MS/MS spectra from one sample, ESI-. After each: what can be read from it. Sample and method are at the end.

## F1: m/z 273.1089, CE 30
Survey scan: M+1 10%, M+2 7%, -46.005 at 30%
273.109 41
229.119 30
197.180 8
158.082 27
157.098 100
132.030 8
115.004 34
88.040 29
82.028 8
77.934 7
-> Fragments: 229.119 C10H17N2O4-, 157.098 C7H13N2O2-, 115.004 C4H3O4-, 88.040 C3H6NO2-. Ion formula C11H17N2O6-; adduct and structure open. RT 2.7 min.

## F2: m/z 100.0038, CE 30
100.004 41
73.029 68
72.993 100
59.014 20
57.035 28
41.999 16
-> Main product ions: 72.993 C2HO3-, 41.999 CNO-. C3H2NO3-; most likely C3H3NO3 as [M-H]-. No structure assigned. RT 2.8 min.
Chance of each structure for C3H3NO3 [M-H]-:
2-cyano-2-hydroxyacetic acid, N#CC(O)C(=O)O (in silico) (0.15)
[C-]#[N+]C(O)C(=O)O (in silico) (0.05)
other (0.80)

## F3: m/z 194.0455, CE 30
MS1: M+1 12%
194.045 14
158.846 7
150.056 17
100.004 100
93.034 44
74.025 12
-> The precursor loses CO2 (carbon dioxide) to 150.056. Neutral formula C9H9NO4 ([M-H]-); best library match 4-Hydroxyhippuric acid, SMILES O=C(O)CNC(=O)c1ccc(O)cc1. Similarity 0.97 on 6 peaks. RT 2.8 min.

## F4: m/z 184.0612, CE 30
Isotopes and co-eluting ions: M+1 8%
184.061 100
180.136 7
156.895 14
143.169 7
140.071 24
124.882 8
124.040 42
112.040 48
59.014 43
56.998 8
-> Assigned ions: 124.040 C6H6NO2-, 112.040 C5H6NO2-, 59.014 C2H3O2-. Ion formula C8H10NO4-; adduct and structure open. RT 2.8 min.

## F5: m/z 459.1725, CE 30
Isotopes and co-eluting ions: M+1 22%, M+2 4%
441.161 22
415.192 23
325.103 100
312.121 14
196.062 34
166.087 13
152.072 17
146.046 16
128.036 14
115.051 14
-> Main product ions: 441.161 C18H25N4O9-, 325.103 C14H17N2O7-, 196.062 C9H10NO4-, 152.072 C8H10NO2-. C18H27N4O10-; most likely C18H28N4O10 as [M-H]-. No structure assigned. RT 2.8 min.
Chance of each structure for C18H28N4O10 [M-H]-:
CC(=O)NCC(=O)NC(CC(=O)O)C(=O)NC(C(=O)NC(CCC(=O)O)C(=O)O)C(C)C (0.44)
other (0.56)

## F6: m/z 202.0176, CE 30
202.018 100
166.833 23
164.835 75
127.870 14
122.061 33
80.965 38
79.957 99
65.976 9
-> Peaks explained: 122.061 C7H8NO-, 80.965 HO3S-. C7H8NO4S-; most likely C7H9NO4S as [M-H]-. No structure assigned. RT 2.8 min.

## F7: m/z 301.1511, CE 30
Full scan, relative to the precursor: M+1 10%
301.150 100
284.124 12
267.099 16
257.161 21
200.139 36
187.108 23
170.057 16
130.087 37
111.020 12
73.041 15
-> Assigned ions: 257.161 C11H21N4O3-, 200.139 C9H18N3O2-, 187.108 C8H15N2O3-, 170.057 C6H8N3O3-, 130.087 C6H12NO2-, 73.041 C2H5N2O-. C12H21N4O5-; most likely C12H22N4O5 as [M-H]-. No structure assigned. Class: Polypeptides. RT 2.9 min.

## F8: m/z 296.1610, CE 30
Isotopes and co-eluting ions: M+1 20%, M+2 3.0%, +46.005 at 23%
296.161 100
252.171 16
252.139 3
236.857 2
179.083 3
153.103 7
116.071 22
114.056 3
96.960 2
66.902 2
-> Fragments: 252.171 C13H22N3O2-, 116.071 C5H10NO2-. C14H22N3O4-; most likely C14H23N3O4 as [M-H]-. No structure assigned. Class: Carboxylic acids and derivatives. RT 2.9 min.

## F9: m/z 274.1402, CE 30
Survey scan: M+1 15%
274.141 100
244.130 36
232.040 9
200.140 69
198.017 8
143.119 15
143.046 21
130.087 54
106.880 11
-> Main product ions: 244.130 C10H18N3O4-, 200.140 C9H18N3O2-, 143.046 C5H7N2O3-, 130.087 C6H12NO2-. C11H20N3O5-; most likely C11H21N3O5 as [M-H]-. No structure assigned. RT 2.9 min.
Chance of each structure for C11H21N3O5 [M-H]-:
Ser-Gly-Ile, CCC(C)C(NC(=O)CNC(=O)C(N)CO)C(=O)O (0.08)
Ser-Gly-Leu, CC(C)CC(NC(=O)CNC(=O)C(N)CO)C(=O)O (0.05)
other (0.87)

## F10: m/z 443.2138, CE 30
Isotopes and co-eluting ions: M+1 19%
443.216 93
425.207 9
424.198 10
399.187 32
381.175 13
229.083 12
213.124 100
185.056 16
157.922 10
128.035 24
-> Fragments: 399.187 C17H27N4O7-, 213.124 C10H17N2O3-. C19H31N4O8-; most likely C19H32N4O8 as [M-H]-. No structure assigned. RT 2.9 min.

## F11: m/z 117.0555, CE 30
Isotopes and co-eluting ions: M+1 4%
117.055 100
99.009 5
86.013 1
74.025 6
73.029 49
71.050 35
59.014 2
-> Fragments: 73.029 C3H5O2-, 71.050 C4H7O-, 59.014 C2H3O2-. Ion formula C5H9O3-; adduct and structure open. RT 2.9 min.

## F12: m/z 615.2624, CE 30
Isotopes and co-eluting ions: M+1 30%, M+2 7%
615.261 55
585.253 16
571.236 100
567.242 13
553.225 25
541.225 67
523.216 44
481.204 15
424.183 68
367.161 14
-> Fragment formulas: 585.253 C24H37N6O11-, 571.236 C23H35N6O11-, 567.242 C24H35N6O10-, 553.225 C23H33N6O10-, 541.225 C22H33N6O10-. Ion formula C25H39N6O12-; adduct and structure open. RT 3.0 min.

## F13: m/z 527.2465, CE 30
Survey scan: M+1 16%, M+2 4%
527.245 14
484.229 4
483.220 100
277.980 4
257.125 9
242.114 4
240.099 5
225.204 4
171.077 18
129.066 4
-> Fragment formulas: 483.220 C20H31N6O8-, 257.125 C10H17N4O4-, 171.077 C7H11N2O3-. C22H35N6O9-; most likely C22H36N6O9 as [M-H]-. No structure assigned. RT 3.0 min.

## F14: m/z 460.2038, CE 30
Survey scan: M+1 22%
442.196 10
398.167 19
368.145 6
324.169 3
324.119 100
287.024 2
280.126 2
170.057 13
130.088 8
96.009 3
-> Main product ions: 398.167 C16H24N5O7-, 324.119 C14H18N3O6-. C18H30N5O9-; most likely C18H31N5O9 as [M-H]-. No structure assigned. RT 3.0 min.

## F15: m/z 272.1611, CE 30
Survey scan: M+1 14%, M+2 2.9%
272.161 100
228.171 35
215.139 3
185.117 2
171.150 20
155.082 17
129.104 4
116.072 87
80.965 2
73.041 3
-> Assigned ions: 228.171 C11H22N3O2-, 171.150 C9H19N2O-, 155.082 C7H11N2O2-, 129.104 C6H13N2O-, 116.072 C5H10NO2-. Ion formula C12H22N3O4-; adduct and structure open. RT 3.0 min.

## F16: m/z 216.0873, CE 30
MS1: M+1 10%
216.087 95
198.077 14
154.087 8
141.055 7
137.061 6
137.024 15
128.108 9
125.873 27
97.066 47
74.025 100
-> Fragments: 198.077 C9H12NO4-, 97.066 C6H9O-, 74.025 C2H4NO2-. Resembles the [M-H]- spectrum of Adipoylglycine (O=C(O)CCCCC(=O)NCC(=O)O, m/z 202.0721); the precursor differs by +CH2. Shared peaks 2, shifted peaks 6. That gives C9H15NO5 ([M-H]-). The scaffold is a hypothesis. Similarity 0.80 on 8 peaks. RT 3.0 min.

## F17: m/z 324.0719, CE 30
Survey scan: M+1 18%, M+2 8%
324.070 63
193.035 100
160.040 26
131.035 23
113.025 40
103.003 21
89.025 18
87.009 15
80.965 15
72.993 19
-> Fragment formulas: 193.035 C6H9O7-, 160.040 C9H6NO2-, 131.035 C5H7O4-, 113.025 C5H5O3-, 103.003 C3H3O4-, 72.993 C2HO3-. C14H14NO8-; most likely C14H15NO8 as [M-H]-. No structure assigned. RT 3.0 min.

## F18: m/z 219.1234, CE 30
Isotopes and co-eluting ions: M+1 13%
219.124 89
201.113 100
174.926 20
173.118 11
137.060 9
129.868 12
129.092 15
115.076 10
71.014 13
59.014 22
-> Main product ions: 201.113 C10H17O4-, 173.118 C9H17O3-, 129.092 C7H13O2-, 115.076 C6H11O2-, 71.014 C3H3O2-, 59.014 C2H3O2-. Ion formula C10H19O5-; adduct and structure open. RT 3.1 min.

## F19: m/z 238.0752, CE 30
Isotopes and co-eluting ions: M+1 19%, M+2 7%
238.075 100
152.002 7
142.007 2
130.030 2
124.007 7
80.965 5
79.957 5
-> Fragment formulas: 152.002 C3H6NO4S-, 124.007 C2H6NO3S-, 80.965 HO3S-. C8H16NO5S-; most likely C8H17NO5S as [M-H]-. No structure assigned. RT 3.1 min.

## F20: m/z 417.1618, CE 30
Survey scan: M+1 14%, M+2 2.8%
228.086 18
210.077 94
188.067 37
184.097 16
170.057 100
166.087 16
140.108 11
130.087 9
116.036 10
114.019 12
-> Assigned ions: 210.077 C10H12NO4-, 188.067 C6H10N3O4-, 170.057 C6H8N3O3-. C16H25N4O9-; most likely C16H26N4O9 as [M-H]-. No structure assigned. RT 3.1 min.

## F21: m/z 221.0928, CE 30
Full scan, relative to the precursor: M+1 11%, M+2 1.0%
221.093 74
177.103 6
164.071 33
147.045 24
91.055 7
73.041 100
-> Peaks explained: 177.103 C10H13N2O-, 164.071 C9H10NO2-, 147.045 C9H7O2-, 91.055 C7H7-, 73.041 C2H5N2O-. Ion formula C11H13N2O3-; adduct and structure open. RT 3.1 min.

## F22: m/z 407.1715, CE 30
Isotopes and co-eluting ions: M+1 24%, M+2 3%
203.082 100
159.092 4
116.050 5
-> Assigned ions: 203.082 C11H11N2O2-, 159.092 C10H11N2-, 116.050 C8H6N-. Ion formula C22H23N4O4-; adduct and structure open. Class: Carboxylic acids and derivatives. RT 3.1 min.

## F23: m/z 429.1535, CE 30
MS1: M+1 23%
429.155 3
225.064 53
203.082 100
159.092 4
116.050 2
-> Ion formula C22H22N4NaO4-; adduct and structure open. Another ion of the same compound would help confirm this. RT 3.1 min.

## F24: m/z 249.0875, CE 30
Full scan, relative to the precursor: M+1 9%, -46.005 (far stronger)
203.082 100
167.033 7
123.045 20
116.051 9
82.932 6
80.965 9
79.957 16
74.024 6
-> Main product ions: 203.082 C11H11N2O2-, 123.045 C7H7O2-, 116.051 C8H6N-, 74.024 C2H4NO2-. Ion formula C12H13N2O4-; adduct and structure open. Class: Indoles and derivatives. RT 3.1 min.

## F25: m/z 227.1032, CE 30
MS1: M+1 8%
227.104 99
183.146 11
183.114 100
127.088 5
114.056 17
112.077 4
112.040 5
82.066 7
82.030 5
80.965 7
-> Peaks explained: 183.114 C9H15N2O2-, 114.056 C5H8NO2-. Ion formula C10H15N2O4-; adduct and structure open. Possibly formed in the source. RT 3.1 min.

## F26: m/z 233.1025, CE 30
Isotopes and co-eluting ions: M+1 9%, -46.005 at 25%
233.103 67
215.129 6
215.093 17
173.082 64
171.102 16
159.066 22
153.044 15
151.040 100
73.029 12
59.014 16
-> Ion formula C10H17O6-; adduct and structure open. RT 3.1 min.

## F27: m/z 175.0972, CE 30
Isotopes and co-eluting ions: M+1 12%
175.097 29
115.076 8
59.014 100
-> Fragment formulas: 115.076 C6H11O2-, 59.014 C2H3O2-. C8H15O4-; most likely C8H16O4 as [M-H]-. No structure assigned. RT 3.1 min.

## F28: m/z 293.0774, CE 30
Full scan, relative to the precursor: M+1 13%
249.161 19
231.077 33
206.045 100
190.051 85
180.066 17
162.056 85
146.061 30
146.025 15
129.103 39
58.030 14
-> Peaks explained: 231.077 C12H11N2O3-, 206.045 C10H8NO4-, 190.051 C10H8NO3-, 180.066 C9H10NO3-, 162.056 C9H8NO2-, 146.061 C9H8NO-. Ion formula C13H13N2O6-; adduct and structure open. RT 3.1 min.

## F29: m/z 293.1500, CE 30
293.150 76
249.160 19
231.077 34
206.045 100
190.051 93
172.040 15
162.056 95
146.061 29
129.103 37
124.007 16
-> C15H21N2O4-; most likely C15H22N2O4 as [M-H]-. No structure assigned. RT 3.1 min.
Chance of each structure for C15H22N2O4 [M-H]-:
2-(6-aminohexanoylamino)-3-(4-hydroxyphenyl)propanoic acid, NCCCCCC(=O)NC(Cc1ccc(O)cc1)C(=O)O (0.07)
H-Leu-Tyr-OH, CC(C)CC(N)C(=O)NC(Cc1ccc(O)cc1)C(=O)O (0.06)
other (0.87)

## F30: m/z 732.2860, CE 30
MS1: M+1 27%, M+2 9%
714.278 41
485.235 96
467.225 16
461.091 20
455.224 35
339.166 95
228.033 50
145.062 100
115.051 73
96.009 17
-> Peaks explained: 339.166 C21H21F2N2-, 145.062 C5H9N2O3-, 115.051 C4H7N2O2-. C38H41ClF2N7O4- fits the precursor and fragments; [M-H]- of C38H42ClF2N7O4. Structure not assigned. RT 3.1 min.

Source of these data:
Sample origin: Mus musculus
Acquired on: Thermo Orbitrap Exploris 120
Sample metadata: time: 8 weeks; strain: C57BL/6J; treatment: saline control (gavage); dose: 0 mg/kg; material: ileal contents; extract: 80% methanol-water
Project: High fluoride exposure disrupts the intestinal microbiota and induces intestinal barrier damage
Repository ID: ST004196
